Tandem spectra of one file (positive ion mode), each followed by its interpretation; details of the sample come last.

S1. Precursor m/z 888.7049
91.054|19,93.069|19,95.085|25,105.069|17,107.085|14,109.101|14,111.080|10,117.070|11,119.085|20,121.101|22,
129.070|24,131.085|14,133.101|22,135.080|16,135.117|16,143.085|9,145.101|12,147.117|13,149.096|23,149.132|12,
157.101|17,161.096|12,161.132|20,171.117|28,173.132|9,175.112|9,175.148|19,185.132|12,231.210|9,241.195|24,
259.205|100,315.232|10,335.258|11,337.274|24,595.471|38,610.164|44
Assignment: Ion C57H94NO6+, likely [M+NH4]+ of C57H90O6; structure open. Elutes at 1507 s.
Assigned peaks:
- 91.054 C7H7+
- 93.069 C7H9+
- 95.085 C7H11+
- 105.069 C8H9+
- 107.085 C8H11+
- 109.101 C8H13+
- 111.080 C7H11O+
- 117.070 C9H9+
- 119.085 C9H11+
- 121.101 C9H13+
- 129.070 C10H9+
- 131.085 C10H11+
- 133.101 C10H13+
- 135.080 C9H11O+
- 135.117 C10H15+
- 143.085 C11H11+
- 145.101 C11H13+
- 147.117 C11H15+
- 149.096 C10H13O+
- 149.132 C11H17+
- 157.101 C12H13+
- 161.096 C11H13O+
- 161.132 C12H17+
- 171.117 C13H15+
- 173.132 C13H17+
- 175.112 C12H15O+
- 175.148 C13H19+
- 185.132 C14H17+
- 231.210 C17H27+
- 241.195 C18H25+
- 259.205 C18H27O+
- 315.232 C21H31O2+
- 335.258 C21H35O3+
- 337.274 C21H37O3+
- 595.471 C39H63O4+

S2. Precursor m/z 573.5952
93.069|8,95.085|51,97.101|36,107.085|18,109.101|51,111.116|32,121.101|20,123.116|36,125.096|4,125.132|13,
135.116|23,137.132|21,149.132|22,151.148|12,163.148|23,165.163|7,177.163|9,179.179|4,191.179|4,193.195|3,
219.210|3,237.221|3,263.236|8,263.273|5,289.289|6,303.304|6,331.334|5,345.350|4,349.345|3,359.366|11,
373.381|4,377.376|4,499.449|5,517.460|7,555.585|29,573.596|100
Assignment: Tentative composition C40H77O+. Elutes at 1511 s.
Assigned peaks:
- 93.069 C7H9+
- 95.085 C7H11+
- 97.101 C7H13+
- 107.085 C8H11+
- 109.101 C8H13+
- 111.116 C8H15+
- 121.101 C9H13+
- 123.116 C9H15+
- 125.096 C8H13O+
- 125.132 C9H17+
- 135.116 C10H15+
- 137.132 C10H17+
- 149.132 C11H17+
- 151.148 C11H19+
- 163.148 C12H19+
- 165.163 C12H21+
- 177.163 C13H21+
- 179.179 C13H23+
- 191.179 C14H23+
- 193.195 C14H25+
- 219.210 C16H27+
- 237.221 C16H29O+
- 263.236 C18H31O+
- 263.273 C19H35+
- 289.289 C21H37+
- 303.304 C22H39+
- 331.334 C24H43+
- 345.350 C25H45+
- 349.345 C24H45O+
- 359.366 C26H47+
- 373.381 C27H49+
- 377.376 C26H49O+
- 555.585 C40H75+ (loss of H2O)
- 573.596 C40H77O+ precursor

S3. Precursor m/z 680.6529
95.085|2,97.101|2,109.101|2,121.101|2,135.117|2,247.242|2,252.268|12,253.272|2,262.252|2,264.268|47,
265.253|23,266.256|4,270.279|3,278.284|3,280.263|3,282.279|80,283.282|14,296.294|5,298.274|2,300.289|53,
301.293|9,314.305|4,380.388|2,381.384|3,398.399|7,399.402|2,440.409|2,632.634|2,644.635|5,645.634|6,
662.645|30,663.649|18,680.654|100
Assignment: Ion formula C43H86NO4+; adduct and structure open. Elutes at 1518 s.
Assigned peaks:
- 252.268 C17H34N+
- 264.268 C18H34N+
- 265.253 C18H33O+
- 278.284 C19H36N+
- 282.279 C18H36NO+
- 296.294 C19H38NO+
- 300.289 C18H38NO2+
- 314.305 C19H40NO2+
- 398.399 C25H52NO2+
- 644.635 C43H82NO2+ (loss of 2 H2O)
- 662.645 C43H84NO3+ (loss of H2O)
- 680.654 C43H86NO4+ precursor

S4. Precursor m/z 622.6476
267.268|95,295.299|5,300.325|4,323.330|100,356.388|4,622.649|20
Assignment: Tentative composition C41H84NO2+. Elutes at 1523 s.
Assigned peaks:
- 267.268 C18H35O+
- 295.299 C20H39O+
- 323.330 C22H43O+
- 356.388 C23H50NO+
- 622.649 C41H84NO2+ precursor

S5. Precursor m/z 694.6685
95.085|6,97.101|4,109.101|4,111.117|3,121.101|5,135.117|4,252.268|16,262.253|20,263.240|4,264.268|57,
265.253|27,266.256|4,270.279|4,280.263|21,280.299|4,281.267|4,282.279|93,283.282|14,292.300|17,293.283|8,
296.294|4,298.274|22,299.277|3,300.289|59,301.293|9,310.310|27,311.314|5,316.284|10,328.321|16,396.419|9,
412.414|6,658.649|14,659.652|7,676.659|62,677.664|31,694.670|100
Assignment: Ion formula C44H88NO4+; adduct and structure open. Elutes at 1533 s.
Assigned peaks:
- 95.085 C7H11+
- 97.101 C7H13+
- 109.101 C8H13+
- 121.101 C9H13+
- 135.117 C10H15+
- 252.268 C17H34N+
- 262.253 C18H32N+
- 264.268 C18H34N+
- 265.253 C18H33O+
- 270.279 C17H36NO+
- 280.263 C18H34NO+
- 280.299 C19H38N+
- 282.279 C18H36NO+
- 292.300 C20H38N+
- 293.283 C20H37O+
- 298.274 C18H36NO2+
- 300.289 C18H38NO2+
- 310.310 C20H40NO+
- 316.284 C18H38NO3+
- 328.321 C20H42NO2+
- 396.419 C26H54NO+
- 412.414 C26H54NO2+
- 658.649 C44H84NO2+ (loss of 2 H2O)
- 676.659 C44H86NO3+ (loss of H2O)
- 694.670 C44H88NO4+ precursor

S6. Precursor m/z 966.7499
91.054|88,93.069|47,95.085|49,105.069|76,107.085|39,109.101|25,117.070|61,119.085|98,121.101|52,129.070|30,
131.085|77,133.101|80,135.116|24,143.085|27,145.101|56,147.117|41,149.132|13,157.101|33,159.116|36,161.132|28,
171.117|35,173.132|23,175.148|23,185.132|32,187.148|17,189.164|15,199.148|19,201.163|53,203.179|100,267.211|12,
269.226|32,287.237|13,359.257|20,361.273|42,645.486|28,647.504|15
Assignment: triacylglycerol; TG 60:13; C63H96O6; [M+NH4]+. Elutes at 1570 s.
Assigned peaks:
- 91.054 C7H7+
- 93.069 C7H9+
- 95.085 C7H11+
- 105.069 C8H9+
- 107.085 C8H11+
- 109.101 C8H13+
- 117.070 C9H9+
- 119.085 C9H11+
- 121.101 C9H13+
- 129.070 C10H9+
- 131.085 C10H11+
- 133.101 C10H13+
- 135.116 C10H15+
- 143.085 C11H11+
- 145.101 C11H13+
- 147.117 C11H15+
- 149.132 C11H17+
- 157.101 C12H13+
- 159.116 C12H15+
- 161.132 C12H17+
- 171.117 C13H15+
- 173.132 C13H17+
- 175.148 C13H19+
- 185.132 C14H17+
- 187.148 C14H19+
- 189.164 C14H21+
- 199.148 C15H19+
- 201.163 C15H21+
- 203.179 C15H23+
- 267.211 C20H27+
- 269.226 C20H29+
- 287.237 C20H31O+
- 359.257 C23H35O3+
- 361.273 C23H37O3+
- 645.486 C43H65O4+
- 647.504 C43H67O4+

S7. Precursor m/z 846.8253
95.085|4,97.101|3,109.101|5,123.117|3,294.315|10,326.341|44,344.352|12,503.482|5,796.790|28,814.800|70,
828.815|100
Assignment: Ion C55H108NO4+, likely [M+H]+ of C55H107NO4; structure open. Elutes at 1576 s.
Assigned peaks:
- 95.085 C7H11+
- 109.101 C8H13+
- 294.315 C20H40N+
- 326.341 C21H44NO+
- 344.352 C21H46NO2+
- 503.482 C34H63O2+
- 796.790 C54H102NO2+ (loss of CH6O2)
- 814.800 C54H104NO3+ (loss of CH4O)
- 828.815 C55H106NO3+ (loss of H2O)

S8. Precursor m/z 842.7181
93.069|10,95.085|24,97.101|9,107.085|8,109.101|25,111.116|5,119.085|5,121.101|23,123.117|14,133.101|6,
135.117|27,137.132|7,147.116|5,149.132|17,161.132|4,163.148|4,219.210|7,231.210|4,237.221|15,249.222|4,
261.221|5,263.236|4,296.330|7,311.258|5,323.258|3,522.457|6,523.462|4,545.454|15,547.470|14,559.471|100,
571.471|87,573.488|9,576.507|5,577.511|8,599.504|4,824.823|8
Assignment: Level 3: TG 50:5 | C53H92O6 | [M+NH4]+. Elutes at 1585 s.
Assigned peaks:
- 93.069 C7H9+
- 95.085 C7H11+
- 97.101 C7H13+
- 107.085 C8H11+
- 109.101 C8H13+
- 111.116 C8H15+
- 119.085 C9H11+
- 121.101 C9H13+
- 123.117 C9H15+
- 133.101 C10H13+
- 135.117 C10H15+
- 137.132 C10H17+
- 147.116 C11H15+
- 149.132 C11H17+
- 163.148 C12H19+
- 219.210 C16H27+
- 231.210 C17H27+
- 237.221 C16H29O+
- 249.222 C17H29O+
- 261.221 C18H29O+
- 296.330 C20H42N+
- 311.258 C19H35O3+
- 545.454 C35H61O4+
- 547.470 C35H63O4+
- 559.471 C36H63O4+
- 571.471 C37H63O4+
- 573.488 C37H65O4+

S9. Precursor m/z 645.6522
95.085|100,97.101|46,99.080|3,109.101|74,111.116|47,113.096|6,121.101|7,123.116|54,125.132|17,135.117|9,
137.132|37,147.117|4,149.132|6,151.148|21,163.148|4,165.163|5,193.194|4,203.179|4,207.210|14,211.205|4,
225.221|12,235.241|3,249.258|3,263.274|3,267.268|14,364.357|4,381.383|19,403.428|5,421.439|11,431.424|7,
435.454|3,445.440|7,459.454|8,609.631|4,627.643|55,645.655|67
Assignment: Ion formula C44H85O2+; adduct and structure open. Elutes at 1603 s.
Assigned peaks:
- 95.085 C7H11+
- 97.101 C7H13+
- 109.101 C8H13+
- 111.116 C8H15+
- 113.096 C7H13O+
- 121.101 C9H13+
- 123.116 C9H15+
- 125.132 C9H17+
- 135.117 C10H15+
- 137.132 C10H17+
- 149.132 C11H17+
- 151.148 C11H19+
- 165.163 C12H21+
- 207.210 C15H27+
- 225.221 C15H29O+
- 267.268 C18H35O+
- 403.428 C29H55+
- 421.439 C29H57O+
- 431.424 C30H55O+
- 445.440 C31H57O+
- 459.454 C32H59O+
- 627.643 C44H83O+ (loss of H2O)
- 645.655 C44H85O2+ precursor

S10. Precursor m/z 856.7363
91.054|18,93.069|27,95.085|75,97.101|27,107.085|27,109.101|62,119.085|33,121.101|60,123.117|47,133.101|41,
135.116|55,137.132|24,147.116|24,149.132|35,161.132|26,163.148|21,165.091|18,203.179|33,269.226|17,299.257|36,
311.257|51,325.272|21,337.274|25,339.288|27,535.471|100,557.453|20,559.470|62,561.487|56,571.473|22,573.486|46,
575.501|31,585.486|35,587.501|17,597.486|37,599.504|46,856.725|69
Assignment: Level 3: TG 51:5 | C54H94O6 | [M+NH4]+. Only the total of carbons and double bonds is known. Elutes at 1620 s.
Assigned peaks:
- 91.054 C7H7+
- 93.069 C7H9+
- 95.085 C7H11+
- 97.101 C7H13+
- 107.085 C8H11+
- 109.101 C8H13+
- 119.085 C9H11+
- 121.101 C9H13+
- 123.117 C9H15+
- 133.101 C10H13+
- 135.116 C10H15+
- 137.132 C10H17+
- 147.116 C11H15+
- 149.132 C11H17+
- 161.132 C12H17+
- 163.148 C12H19+
- 165.091 C10H13O2+
- 203.179 C15H23+
- 269.226 C20H29+
- 299.257 C18H35O3+
- 311.257 C19H35O3+
- 325.272 C20H37O3+
- 337.274 C21H37O3+
- 339.288 C21H39O3+
- 535.471 C34H63O4+
- 557.453 C36H61O4+
- 559.470 C36H63O4+
- 561.487 C36H65O4+
- 571.473 C37H63O4+
- 573.486 C37H65O4+
- 575.501 C37H67O4+
- 585.486 C38H65O4+
- 587.501 C38H67O4+
- 597.486 C39H65O4+
- 599.504 C39H67O4+

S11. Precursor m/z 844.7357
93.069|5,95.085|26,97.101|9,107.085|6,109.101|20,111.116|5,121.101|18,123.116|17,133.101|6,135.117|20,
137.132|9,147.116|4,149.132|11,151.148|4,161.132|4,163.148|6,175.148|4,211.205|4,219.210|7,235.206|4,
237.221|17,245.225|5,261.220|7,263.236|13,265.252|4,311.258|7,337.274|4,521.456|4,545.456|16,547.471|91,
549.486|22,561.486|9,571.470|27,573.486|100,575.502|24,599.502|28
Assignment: Lipid: TG 50:4 (C53H94O6, [M+NH4]+). Sum composition; the individual chains are not resolved. Elutes at 1622 s.
Assigned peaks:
- 93.069 C7H9+
- 95.085 C7H11+
- 97.101 C7H13+
- 107.085 C8H11+
- 109.101 C8H13+
- 111.116 C8H15+
- 121.101 C9H13+
- 123.116 C9H15+
- 133.101 C10H13+
- 135.117 C10H15+
- 137.132 C10H17+
- 147.116 C11H15+
- 149.132 C11H17+
- 163.148 C12H19+
- 219.210 C16H27+
- 237.221 C16H29O+
- 245.225 C18H29+
- 261.220 C18H29O+
- 263.236 C18H31O+
- 311.258 C19H35O3+
- 521.456 C33H61O4+
- 545.456 C35H61O4+
- 547.471 C35H63O4+
- 549.486 C35H65O4+
- 561.486 C36H65O4+
- 571.470 C37H63O4+
- 573.486 C37H65O4+
- 575.502 C37H67O4+
- 599.502 C39H67O4+

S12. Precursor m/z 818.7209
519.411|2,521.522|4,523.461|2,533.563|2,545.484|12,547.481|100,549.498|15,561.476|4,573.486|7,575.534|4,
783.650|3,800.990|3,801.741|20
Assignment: Ion formula C51H96NO6+; adduct and structure open. Elutes at 1623 s.
Assigned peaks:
- 573.486 C37H65O4+

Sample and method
Source given for the study: soil microbial community
MS platform: LTQ Orbitrap Velos Pro
Time: 10 min after wet-up
Method: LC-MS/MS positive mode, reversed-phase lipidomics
Material: arid grassland soil
Treatment: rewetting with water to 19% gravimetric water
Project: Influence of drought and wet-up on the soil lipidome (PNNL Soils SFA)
